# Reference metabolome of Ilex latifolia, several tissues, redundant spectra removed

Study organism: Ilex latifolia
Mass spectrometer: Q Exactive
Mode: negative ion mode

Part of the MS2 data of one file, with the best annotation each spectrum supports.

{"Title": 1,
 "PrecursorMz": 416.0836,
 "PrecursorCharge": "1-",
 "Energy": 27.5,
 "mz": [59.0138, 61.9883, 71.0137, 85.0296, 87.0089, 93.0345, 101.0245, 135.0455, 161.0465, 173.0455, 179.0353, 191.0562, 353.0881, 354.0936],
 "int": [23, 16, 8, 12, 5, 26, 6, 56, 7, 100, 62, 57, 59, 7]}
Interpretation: Composition C16H18NO12-; not identified further.
Annotated peaks: m/z 191.0562 C7H11O6- | m/z 179.0353 C9H7O4- | m/z 173.0455 C7H9O5- | m/z 161.0465 C6H9O5- | m/z 135.0455 C8H7O2- | m/z 101.0245 C4H5O3- | m/z 93.0345 C6H5O- | m/z 87.0089 C3H3O3- | m/z 85.0296 C4H5O2- | m/z 71.0137 C3H3O2- | m/z 59.0138 C2H3O2-

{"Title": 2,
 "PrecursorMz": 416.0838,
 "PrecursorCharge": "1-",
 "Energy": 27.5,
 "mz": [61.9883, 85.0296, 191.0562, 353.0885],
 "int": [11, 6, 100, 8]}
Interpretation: Tentative composition C16H18NO12-.
Annotated peaks: m/z 191.0562 C7H11O6- | m/z 85.0296 C4H5O2-

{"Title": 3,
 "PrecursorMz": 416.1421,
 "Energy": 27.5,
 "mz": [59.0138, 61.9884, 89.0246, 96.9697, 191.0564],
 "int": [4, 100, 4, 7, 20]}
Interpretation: Unknown.

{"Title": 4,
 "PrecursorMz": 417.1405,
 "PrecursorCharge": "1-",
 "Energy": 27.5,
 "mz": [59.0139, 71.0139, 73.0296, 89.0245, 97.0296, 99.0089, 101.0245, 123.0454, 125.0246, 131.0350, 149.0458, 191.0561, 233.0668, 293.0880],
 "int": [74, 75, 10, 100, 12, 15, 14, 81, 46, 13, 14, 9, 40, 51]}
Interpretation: Composition C18H25O11-; not identified further.
Annotated peaks: m/z 293.0880 C11H17O9- (loss of C7H8O2) | m/z 233.0668 C9H13O7- (loss of C9H12O4) | m/z 191.0561 C7H11O6- | m/z 149.0458 C5H9O5- | m/z 131.0350 C5H7O4- | m/z 125.0246 C6H5O3- | m/z 123.0454 C7H7O2- | m/z 101.0245 C4H5O3- | m/z 99.0089 C4H3O3- | m/z 97.0296 C5H5O2- | m/z 89.0245 C3H5O3- | m/z 73.0296 C3H5O2- | m/z 71.0139 C3H3O2- | m/z 59.0139 C2H3O2-

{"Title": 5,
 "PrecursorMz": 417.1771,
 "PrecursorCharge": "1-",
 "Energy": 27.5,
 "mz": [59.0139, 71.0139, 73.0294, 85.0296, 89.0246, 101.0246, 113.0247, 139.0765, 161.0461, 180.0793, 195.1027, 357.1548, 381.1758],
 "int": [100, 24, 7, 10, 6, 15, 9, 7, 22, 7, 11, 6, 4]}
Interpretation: Level 3: related to the [M-H]- ion of 2-(6-hydroxy-2,6-dimethylocta-2,7-dienoxy)-6-(hydroxymethyl)oxane-3,4,5-triol, C=CC(C)(O)CCC=C(C)COC1OC(CO)C(O)C(O)C1O, with +C3H2O3 (+86.0004 Da). Likely C19H30O10, observed as [M-H]-. Treat the relationship as a lead only.
Annotated peaks: m/z 161.0461 C6H9O5- | m/z 113.0247 C5H5O3- | m/z 101.0246 C4H5O3- | m/z 89.0246 C3H5O3- | m/z 85.0296 C4H5O2- | m/z 73.0294 C3H5O2- | m/z 71.0139 C3H3O2- | m/z 59.0139 C2H3O2-

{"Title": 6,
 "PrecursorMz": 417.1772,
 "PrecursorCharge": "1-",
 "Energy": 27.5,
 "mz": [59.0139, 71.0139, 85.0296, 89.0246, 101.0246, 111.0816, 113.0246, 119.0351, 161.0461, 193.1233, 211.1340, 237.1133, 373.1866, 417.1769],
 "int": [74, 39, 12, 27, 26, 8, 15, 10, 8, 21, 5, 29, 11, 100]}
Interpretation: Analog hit: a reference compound | CC(CCC1C(C(=O)O)=CC(=O)CC1(C)C)OC1OC(CO)C(O)C(O)C1O | [M-H]- | delta +15.9949 | +O. That gives C19H30O10 ([M-H]-). Reads as an extra oxygen (hydroxylated or oxidized form). The scaffold is a hypothesis.
Annotated peaks: m/z 417.1769 C19H29O10- precursor | m/z 237.1133 C13H17O4- (loss of C6H12O6) | m/z 211.1340 C12H19O3- | m/z 193.1233 C12H17O2- | m/z 119.0351 C4H7O4- | m/z 113.0246 C5H5O3- | m/z 101.0246 C4H5O3- | m/z 89.0246 C3H5O3- | m/z 85.0296 C4H5O2- | m/z 71.0139 C3H3O2- | m/z 59.0139 C2H3O2-

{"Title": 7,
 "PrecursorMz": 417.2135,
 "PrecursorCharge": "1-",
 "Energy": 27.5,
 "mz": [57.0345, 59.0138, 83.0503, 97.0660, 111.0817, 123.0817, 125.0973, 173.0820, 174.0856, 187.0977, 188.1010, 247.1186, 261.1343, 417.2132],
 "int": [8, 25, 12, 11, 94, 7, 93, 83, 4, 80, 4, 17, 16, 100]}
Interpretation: Composition C20H33O9-; not identified further. Likely class: Glycerolipids.
Annotated peaks: m/z 417.2132 C20H33O9- precursor | m/z 261.1343 C12H21O6- (loss of C8H12O3) | m/z 247.1186 C11H19O6- (loss of C9H14O3) | m/z 187.0977 C9H15O4- | m/z 173.0820 C8H13O4- | m/z 125.0973 C8H13O- | m/z 123.0817 C8H11O- | m/z 111.0817 C7H11O- | m/z 97.0660 C6H9O- | m/z 83.0503 C5H7O- | m/z 59.0138 C2H3O2- | m/z 57.0345 C3H5O-

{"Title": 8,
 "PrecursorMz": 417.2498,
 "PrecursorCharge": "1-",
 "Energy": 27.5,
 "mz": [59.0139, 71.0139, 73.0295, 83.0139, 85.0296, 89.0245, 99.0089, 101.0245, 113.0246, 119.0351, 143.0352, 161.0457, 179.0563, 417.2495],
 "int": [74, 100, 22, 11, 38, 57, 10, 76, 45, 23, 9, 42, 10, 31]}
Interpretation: Composition C21H37O8-; not identified further. Likely class: Prenol lipids.
Annotated peaks: m/z 417.2495 C21H37O8- precursor | m/z 179.0563 C6H11O6- | m/z 161.0457 C6H9O5- | m/z 143.0352 C6H7O4- | m/z 119.0351 C4H7O4- | m/z 113.0246 C5H5O3- | m/z 101.0245 C4H5O3- | m/z 99.0089 C4H3O3- | m/z 89.0245 C3H5O3- | m/z 85.0296 C4H5O2- | m/z 83.0139 C4H3O2- | m/z 73.0295 C3H5O2- | m/z 71.0139 C3H3O2- | m/z 59.0139 C2H3O2-

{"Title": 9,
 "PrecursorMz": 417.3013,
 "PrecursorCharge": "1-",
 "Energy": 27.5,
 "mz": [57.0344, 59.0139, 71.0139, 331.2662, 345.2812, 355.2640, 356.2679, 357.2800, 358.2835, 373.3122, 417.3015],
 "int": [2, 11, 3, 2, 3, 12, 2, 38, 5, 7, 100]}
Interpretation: Composition C26H41O4-; not identified further.
Annotated peaks: m/z 417.3015 C26H41O4- precursor | m/z 373.3122 C25H41O2- (loss of CO2) | m/z 357.2800 C24H37O2- (loss of C2H4O2) | m/z 355.2640 C24H35O2- (loss of C2H6O2) | m/z 345.2812 C23H37O2- (loss of C3H4O2) | m/z 71.0139 C3H3O2- | m/z 59.0139 C2H3O2- | m/z 57.0344 C3H5O-

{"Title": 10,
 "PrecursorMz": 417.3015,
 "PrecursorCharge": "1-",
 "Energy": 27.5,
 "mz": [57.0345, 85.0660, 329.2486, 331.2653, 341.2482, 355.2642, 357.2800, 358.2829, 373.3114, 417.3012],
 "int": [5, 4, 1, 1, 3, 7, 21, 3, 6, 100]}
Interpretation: Composition C26H41O4-; not identified further.
Annotated peaks: m/z 417.3012 C26H41O4- precursor | m/z 373.3114 C25H41O2- (loss of CO2) | m/z 357.2800 C24H37O2- (loss of C2H4O2) | m/z 355.2642 C24H35O2- (loss of C2H6O2) | m/z 331.2653 C22H35O2- (loss of C4H6O2) | m/z 329.2486 C22H33O2- (loss of C4H8O2) | m/z 85.0660 C5H9O- | m/z 57.0345 C3H5O-

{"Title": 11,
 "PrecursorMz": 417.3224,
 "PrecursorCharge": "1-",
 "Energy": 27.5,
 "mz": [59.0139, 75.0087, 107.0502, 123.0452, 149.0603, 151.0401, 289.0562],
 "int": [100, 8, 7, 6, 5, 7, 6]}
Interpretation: Tentative composition C23H45O6-.
Annotated peaks: m/z 151.0401 C8H7O3- | m/z 149.0603 C9H9O2- | m/z 123.0452 C7H7O2- | m/z 107.0502 C7H7O- | m/z 75.0087 C2H3O3- | m/z 59.0139 C2H3O2-

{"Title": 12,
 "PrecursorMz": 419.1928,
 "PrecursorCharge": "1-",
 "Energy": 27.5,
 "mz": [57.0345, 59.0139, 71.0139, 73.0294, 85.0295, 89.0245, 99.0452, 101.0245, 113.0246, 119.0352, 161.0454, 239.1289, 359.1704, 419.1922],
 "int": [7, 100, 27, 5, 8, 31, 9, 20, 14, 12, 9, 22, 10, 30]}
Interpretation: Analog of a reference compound (CC1=C(COC2OC(CO)C(O)C(O)C2O)C(C(CO)C(=O)O)CC1); mass difference +58.0419, +C3H6O. Formula C19H32O10, [M-H]-. The formula is firmer than the structure.
Annotated peaks: m/z 419.1922 C19H31O10- precursor | m/z 239.1289 C13H19O4- (loss of C6H12O6) | m/z 161.0454 C6H9O5- | m/z 119.0352 C4H7O4- | m/z 113.0246 C5H5O3- | m/z 101.0245 C4H5O3- | m/z 99.0452 C5H7O2- | m/z 89.0245 C3H5O3- | m/z 85.0295 C4H5O2- | m/z 73.0294 C3H5O2- | m/z 71.0139 C3H3O2- | m/z 59.0139 C2H3O2- | m/z 57.0345 C3H5O-

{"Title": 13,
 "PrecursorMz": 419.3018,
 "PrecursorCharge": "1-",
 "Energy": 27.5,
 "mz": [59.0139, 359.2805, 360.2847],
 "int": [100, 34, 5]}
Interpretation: Level 4: C22H43O7-.
Annotated peaks: m/z 359.2805 C20H39O5- (loss of C2H4O2) | m/z 59.0139 C2H3O2-

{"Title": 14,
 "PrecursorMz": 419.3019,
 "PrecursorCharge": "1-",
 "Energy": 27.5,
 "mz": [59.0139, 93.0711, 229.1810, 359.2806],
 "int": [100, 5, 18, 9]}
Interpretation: Formula only (level 4): ion C22H43O7-; adduct uncertain.
Annotated peaks: m/z 359.2806 C20H39O5- (loss of C2H4O2) | m/z 229.1810 C13H25O3- (loss of C9H18O4) | m/z 93.0711 C7H9- | m/z 59.0139 C2H3O2-

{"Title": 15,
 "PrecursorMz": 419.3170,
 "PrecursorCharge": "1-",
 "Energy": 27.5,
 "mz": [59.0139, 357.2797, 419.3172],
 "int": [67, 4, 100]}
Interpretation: Composition C26H43O4-; not identified further. Likely class: Steroids and steroid derivatives.
Annotated peaks: m/z 419.3172 C26H43O4- precursor | m/z 357.2797 C24H37O2- (loss of C2H6O2) | m/z 59.0139 C2H3O2-

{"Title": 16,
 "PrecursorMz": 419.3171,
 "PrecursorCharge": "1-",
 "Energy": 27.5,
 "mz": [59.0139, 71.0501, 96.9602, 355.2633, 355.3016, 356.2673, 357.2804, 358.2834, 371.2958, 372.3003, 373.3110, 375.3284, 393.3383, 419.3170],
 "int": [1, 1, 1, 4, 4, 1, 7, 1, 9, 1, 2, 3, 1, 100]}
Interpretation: Composition C26H43O4-; not identified further. Likely class: Steroids and steroid derivatives.
Annotated peaks: m/z 419.3170 C26H43O4- precursor | m/z 375.3284 C25H43O2- (loss of CO2) | m/z 373.3110 C25H41O2- (loss of CH2O2) | m/z 371.2958 C25H39O2- (loss of CH4O2) | m/z 357.2804 C24H37O2- (loss of C2H6O2) | m/z 355.3016 C25H39O- (loss of CH2O2 + H2O) | m/z 71.0501 C4H7O- | m/z 59.0139 C2H3O2-

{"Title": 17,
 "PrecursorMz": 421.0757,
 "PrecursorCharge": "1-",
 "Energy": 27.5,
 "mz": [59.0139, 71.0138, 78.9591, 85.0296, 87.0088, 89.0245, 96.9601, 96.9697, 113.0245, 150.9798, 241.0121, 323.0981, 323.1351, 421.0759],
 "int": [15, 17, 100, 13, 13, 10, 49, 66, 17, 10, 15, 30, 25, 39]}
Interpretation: Composition C12H22O14P-; not identified further.
Annotated peaks: m/z 421.0759 C12H22O14P- precursor | m/z 323.0981 C12H19O10- (loss of H3PO4) | m/z 241.0121 C6H10O8P- (loss of C6H12O6) | m/z 150.9798 C3H4O5P- | m/z 113.0245 C5H5O3- | m/z 96.9697 H2O4P- | m/z 89.0245 C3H5O3- | m/z 87.0088 C3H3O3- | m/z 85.0296 C4H5O2- | m/z 78.9591 O3P- | m/z 71.0138 C3H3O2- | m/z 59.0139 C2H3O2-

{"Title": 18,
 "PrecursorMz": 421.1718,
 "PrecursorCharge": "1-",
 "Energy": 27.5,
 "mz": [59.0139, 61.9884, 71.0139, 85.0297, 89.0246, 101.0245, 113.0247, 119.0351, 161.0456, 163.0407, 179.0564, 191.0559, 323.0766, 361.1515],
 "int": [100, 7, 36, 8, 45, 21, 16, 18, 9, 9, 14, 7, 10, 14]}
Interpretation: Composition C18H29O11-; not identified further.
Annotated peaks: m/z 361.1515 C16H25O9- (loss of C2H4O2) | m/z 191.0559 C7H11O6- | m/z 179.0564 C6H11O6- | m/z 163.0407 C9H7O3- | m/z 161.0456 C6H9O5- | m/z 119.0351 C4H7O4- | m/z 113.0247 C5H5O3- | m/z 101.0245 C4H5O3- | m/z 89.0246 C3H5O3- | m/z 85.0297 C4H5O2- | m/z 71.0139 C3H3O2- | m/z 59.0139 C2H3O2-

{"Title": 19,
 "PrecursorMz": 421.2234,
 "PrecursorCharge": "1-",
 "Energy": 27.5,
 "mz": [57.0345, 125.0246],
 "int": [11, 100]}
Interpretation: Composition C23H33O7-; not identified further.
Annotated peaks: m/z 125.0246 C6H5O3- | m/z 57.0345 C3H5O-

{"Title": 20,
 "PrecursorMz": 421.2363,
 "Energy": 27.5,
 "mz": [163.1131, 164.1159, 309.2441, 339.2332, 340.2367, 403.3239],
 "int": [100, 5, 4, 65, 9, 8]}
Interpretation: Not annotated.

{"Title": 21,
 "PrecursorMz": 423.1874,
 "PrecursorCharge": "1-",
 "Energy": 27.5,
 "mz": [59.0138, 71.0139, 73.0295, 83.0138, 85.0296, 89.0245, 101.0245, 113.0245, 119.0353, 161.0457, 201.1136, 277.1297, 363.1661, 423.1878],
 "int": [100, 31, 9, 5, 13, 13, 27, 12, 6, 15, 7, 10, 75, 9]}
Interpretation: Composition C18H31O11-; not identified further.
Annotated peaks: m/z 423.1878 C18H31O11- precursor | m/z 363.1661 C16H27O9- (loss of C2H4O2) | m/z 277.1297 C12H21O7- (loss of C6H10O4) | m/z 201.1136 C10H17O4- | m/z 161.0457 C6H9O5- | m/z 119.0353 C4H7O4- | m/z 113.0245 C5H5O3- | m/z 101.0245 C4H5O3- | m/z 89.0245 C3H5O3- | m/z 85.0296 C4H5O2- | m/z 83.0138 C4H3O2- | m/z 73.0295 C3H5O2- | m/z 71.0139 C3H3O2- | m/z 59.0138 C2H3O2-

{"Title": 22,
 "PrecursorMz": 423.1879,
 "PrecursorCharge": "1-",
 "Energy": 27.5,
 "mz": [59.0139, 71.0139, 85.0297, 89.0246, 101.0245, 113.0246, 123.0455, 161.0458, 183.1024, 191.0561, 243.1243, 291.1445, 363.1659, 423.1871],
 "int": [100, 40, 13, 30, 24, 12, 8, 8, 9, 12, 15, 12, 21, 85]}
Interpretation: Tentative composition C18H31O11-.
Annotated peaks: m/z 423.1871 C18H31O11- precursor | m/z 363.1659 C16H27O9- (loss of C2H4O2) | m/z 243.1243 C12H19O5- (loss of C6H12O6) | m/z 191.0561 C7H11O6- | m/z 183.1024 C10H15O3- | m/z 161.0458 C6H9O5- | m/z 123.0455 C7H7O2- | m/z 113.0246 C5H5O3- | m/z 101.0245 C4H5O3- | m/z 89.0246 C3H5O3- | m/z 85.0297 C4H5O2- | m/z 71.0139 C3H3O2- | m/z 59.0139 C2H3O2-

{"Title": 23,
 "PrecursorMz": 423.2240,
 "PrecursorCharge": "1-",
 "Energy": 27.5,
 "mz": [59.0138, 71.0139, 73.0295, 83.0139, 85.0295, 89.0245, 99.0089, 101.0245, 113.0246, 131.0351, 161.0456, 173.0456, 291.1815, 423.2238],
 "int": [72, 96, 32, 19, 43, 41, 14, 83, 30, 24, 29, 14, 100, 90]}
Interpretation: Composition C19H35O10-; not identified further. Likely class: Fatty Acyls.
Annotated peaks: m/z 423.2238 C19H35O10- precursor | m/z 291.1815 C14H27O6- (loss of C5H8O4) | m/z 173.0456 C7H9O5- | m/z 161.0456 C6H9O5- | m/z 131.0351 C5H7O4- | m/z 113.0246 C5H5O3- | m/z 101.0245 C4H5O3- | m/z 99.0089 C4H3O3- | m/z 89.0245 C3H5O3- | m/z 85.0295 C4H5O2- | m/z 83.0139 C4H3O2- | m/z 73.0295 C3H5O2- | m/z 71.0139 C3H3O2- | m/z 59.0138 C2H3O2-

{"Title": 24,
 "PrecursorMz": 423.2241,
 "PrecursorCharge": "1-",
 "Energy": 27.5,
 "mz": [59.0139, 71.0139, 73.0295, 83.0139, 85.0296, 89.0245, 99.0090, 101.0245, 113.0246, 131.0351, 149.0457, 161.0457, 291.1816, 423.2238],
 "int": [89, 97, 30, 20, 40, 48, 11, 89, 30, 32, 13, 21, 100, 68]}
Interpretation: Composition C19H35O10-; not identified further. Likely class: Fatty Acyls.
Annotated peaks: m/z 423.2238 C19H35O10- precursor | m/z 291.1816 C14H27O6- (loss of C5H8O4) | m/z 161.0457 C6H9O5- | m/z 149.0457 C5H9O5- | m/z 131.0351 C5H7O4- | m/z 113.0246 C5H5O3- | m/z 101.0245 C4H5O3- | m/z 99.0090 C4H3O3- | m/z 89.0245 C3H5O3- | m/z 85.0296 C4H5O2- | m/z 83.0139 C4H3O2- | m/z 73.0295 C3H5O2- | m/z 71.0139 C3H3O2- | m/z 59.0139 C2H3O2-

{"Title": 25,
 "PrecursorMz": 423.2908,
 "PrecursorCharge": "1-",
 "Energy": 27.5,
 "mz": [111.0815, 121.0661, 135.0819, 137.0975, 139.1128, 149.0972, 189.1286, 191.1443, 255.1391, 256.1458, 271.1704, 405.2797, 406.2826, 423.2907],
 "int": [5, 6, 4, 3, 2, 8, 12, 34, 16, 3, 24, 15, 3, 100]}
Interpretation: Likely formula C28H40O3 ([M-H]-, ion C28H39O3-).
Annotated peaks: m/z 423.2907 C28H39O3- precursor | m/z 405.2797 C28H37O2- (loss of H2O) | m/z 271.1704 C18H23O2- (loss of C10H16O) | m/z 255.1391 C17H19O2- (loss of C11H20O) | m/z 191.1443 C13H19O- | m/z 189.1286 C13H17O- | m/z 149.0972 C10H13O- | m/z 139.1128 C9H15O- | m/z 137.0975 C9H13O- | m/z 135.0819 C9H11O- | m/z 121.0661 C8H9O- | m/z 111.0815 C7H11O-

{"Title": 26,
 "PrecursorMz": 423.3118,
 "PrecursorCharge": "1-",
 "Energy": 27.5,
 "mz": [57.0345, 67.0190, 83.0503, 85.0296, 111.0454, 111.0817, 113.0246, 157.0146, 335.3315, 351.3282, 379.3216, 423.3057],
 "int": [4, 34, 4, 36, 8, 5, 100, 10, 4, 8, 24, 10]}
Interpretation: Likely formula C25H44O5 ([M-H]-, ion C25H43O5-).
Annotated peaks: m/z 379.3216 C24H43O3- (loss of CO2) | m/z 351.3282 C23H43O2- (loss of C2O3) | m/z 157.0146 C6H5O5- | m/z 113.0246 C5H5O3- | m/z 111.0817 C7H11O- | m/z 111.0454 C6H7O2- | m/z 85.0296 C4H5O2- | m/z 83.0503 C5H7O- | m/z 67.0190 C4H3O- | m/z 57.0345 C3H5O-

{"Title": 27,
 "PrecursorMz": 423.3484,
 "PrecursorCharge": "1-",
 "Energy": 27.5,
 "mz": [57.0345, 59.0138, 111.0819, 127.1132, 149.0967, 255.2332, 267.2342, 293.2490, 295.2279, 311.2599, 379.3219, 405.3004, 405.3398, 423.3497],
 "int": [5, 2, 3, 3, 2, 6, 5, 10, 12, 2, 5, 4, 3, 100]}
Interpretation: Likely formula C26H48O4 ([M-H]-, ion C26H47O4-).
Annotated peaks: m/z 423.3497 C26H47O4- precursor | m/z 379.3219 C24H43O3- (loss of C2H4O) | m/z 311.2599 C19H35O3- (loss of C7H12O) | m/z 295.2279 C18H31O3- (loss of C8H16O) | m/z 293.2490 C19H33O2- (loss of C7H14O2) | m/z 267.2342 C17H31O2- (loss of C9H16O2) | m/z 255.2332 C16H31O2- (loss of C10H16O2) | m/z 149.0967 C10H13O- | m/z 127.1132 C8H15O- | m/z 111.0819 C7H11O- | m/z 59.0138 C2H3O2- | m/z 57.0345 C3H5O-

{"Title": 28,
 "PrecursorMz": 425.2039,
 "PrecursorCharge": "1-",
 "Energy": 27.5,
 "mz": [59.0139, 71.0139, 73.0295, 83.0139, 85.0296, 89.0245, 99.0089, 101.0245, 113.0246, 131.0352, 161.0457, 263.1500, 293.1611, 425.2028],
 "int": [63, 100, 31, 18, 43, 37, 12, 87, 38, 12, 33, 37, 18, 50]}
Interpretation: Composition C18H33O11-; not identified further.
Annotated peaks: m/z 425.2028 C18H33O11- precursor | m/z 293.1611 C13H25O7- (loss of C5H8O4) | m/z 263.1500 C12H23O6- (loss of C6H10O5) | m/z 161.0457 C6H9O5- | m/z 131.0352 C5H7O4- | m/z 113.0246 C5H5O3- | m/z 101.0245 C4H5O3- | m/z 99.0089 C4H3O3- | m/z 89.0245 C3H5O3- | m/z 85.0296 C4H5O2- | m/z 83.0139 C4H3O2- | m/z 73.0295 C3H5O2- | m/z 71.0139 C3H3O2- | m/z 59.0139 C2H3O2-

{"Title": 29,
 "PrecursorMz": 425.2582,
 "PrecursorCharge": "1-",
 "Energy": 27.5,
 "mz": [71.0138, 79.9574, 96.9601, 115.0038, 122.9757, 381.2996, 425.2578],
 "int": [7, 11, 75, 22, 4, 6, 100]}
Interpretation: Likely formula C20H42O7S ([M-H]-, ion C20H41O7S-). Likely class: Organic sulfuric acids and derivatives.
Annotated peaks: m/z 425.2578 C20H41O7S- precursor | m/z 122.9757 C2H3O4S- | m/z 115.0038 C4H3O4- | m/z 96.9601 HO4S- | m/z 71.0138 C3H3O2-
Ranked candidates for C20H42O7S [M-H]-: 2-[2-(2-tetradecoxyethoxy)ethoxy]ethyl hydrogen sulfate, CCCCCCCCCCCCCCOCCOCCOCCOS(=O)(=O)O 0.51 | not listed 0.49

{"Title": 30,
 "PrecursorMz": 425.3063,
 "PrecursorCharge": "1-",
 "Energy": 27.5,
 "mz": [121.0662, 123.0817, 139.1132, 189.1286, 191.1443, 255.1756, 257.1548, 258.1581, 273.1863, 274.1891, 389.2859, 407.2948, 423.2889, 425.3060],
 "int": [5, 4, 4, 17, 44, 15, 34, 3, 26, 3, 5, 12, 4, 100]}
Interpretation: Composition C28H41O3-; not identified further.
Annotated peaks: m/z 425.3060 C28H41O3- precursor | m/z 389.2859 C28H37O- (loss of 2 H2O) | m/z 273.1863 C18H25O2- (loss of C10H16O) | m/z 257.1548 C17H21O2- (loss of C11H20O) | m/z 255.1756 C18H23O- (loss of C10H18O2) | m/z 191.1443 C13H19O- | m/z 189.1286 C13H17O- | m/z 139.1132 C9H15O- | m/z 123.0817 C8H11O- | m/z 121.0662 C8H9O-

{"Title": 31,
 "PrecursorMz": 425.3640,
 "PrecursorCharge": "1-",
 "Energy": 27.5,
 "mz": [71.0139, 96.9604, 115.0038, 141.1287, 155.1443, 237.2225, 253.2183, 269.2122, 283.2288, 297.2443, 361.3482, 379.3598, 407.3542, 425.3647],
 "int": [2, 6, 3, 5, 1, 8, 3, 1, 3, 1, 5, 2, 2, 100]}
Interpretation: Composition C26H49O4-; not identified further.
Annotated peaks: m/z 425.3647 C26H49O4- precursor | m/z 407.3542 C26H47O3- (loss of H2O) | m/z 379.3598 C25H47O2- (loss of CH2O2) | m/z 361.3482 C25H45O- (loss of CH2O2 + H2O) | m/z 297.2443 C18H33O3- (loss of C8H16O) | m/z 283.2288 C17H31O3- (loss of C9H18O) | m/z 269.2122 C16H29O3- (loss of C10H20O) | m/z 253.2183 C16H29O2- (loss of C10H20O2) | m/z 237.2225 C16H29O- (loss of C10H20O3) | m/z 155.1443 C10H19O- | m/z 141.1287 C9H17O- | m/z 115.0038 C4H3O4- | m/z 71.0139 C3H3O2-

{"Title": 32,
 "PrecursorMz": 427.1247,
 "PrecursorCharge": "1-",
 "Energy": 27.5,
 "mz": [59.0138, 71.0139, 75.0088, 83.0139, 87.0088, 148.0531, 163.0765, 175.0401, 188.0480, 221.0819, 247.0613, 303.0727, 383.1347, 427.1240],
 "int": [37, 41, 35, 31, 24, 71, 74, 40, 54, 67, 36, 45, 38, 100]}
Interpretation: Composition C19H23O11-; not identified further.
Annotated peaks: m/z 427.1240 C19H23O11- precursor | m/z 383.1347 C18H23O9- (loss of CO2) | m/z 303.0727 C12H15O9- (loss of C7H8O2) | m/z 247.0613 C13H11O5- (loss of C6H12O6) | m/z 221.0819 C12H13O4- | m/z 188.0480 C11H8O3-• | m/z 175.0401 C10H7O3- | m/z 163.0765 C10H11O2- | m/z 148.0531 C9H8O2-• | m/z 87.0088 C3H3O3- | m/z 83.0139 C4H3O2- | m/z 75.0088 C2H3O3- | m/z 71.0139 C3H3O2- | m/z 59.0138 C2H3O2-

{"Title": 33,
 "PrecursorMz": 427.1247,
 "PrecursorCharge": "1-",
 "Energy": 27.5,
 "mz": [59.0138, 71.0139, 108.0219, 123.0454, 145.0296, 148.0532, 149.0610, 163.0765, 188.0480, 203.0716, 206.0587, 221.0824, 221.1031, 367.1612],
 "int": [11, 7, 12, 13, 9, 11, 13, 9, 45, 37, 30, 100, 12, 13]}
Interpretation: Likely formula C19H24O11 ([M-H]-, ion C19H23O11-).
Annotated peaks: m/z 221.1031 C9H17O6- | m/z 221.0824 C12H13O4- | m/z 206.0587 C11H10O4-• | m/z 203.0716 C12H11O3- | m/z 188.0480 C11H8O3-• | m/z 163.0765 C10H11O2- | m/z 149.0610 C9H9O2- | m/z 148.0532 C9H8O2-• | m/z 145.0296 C9H5O2- | m/z 123.0454 C7H7O2- | m/z 108.0219 C6H4O2-• | m/z 71.0139 C3H3O2- | m/z 59.0138 C2H3O2-
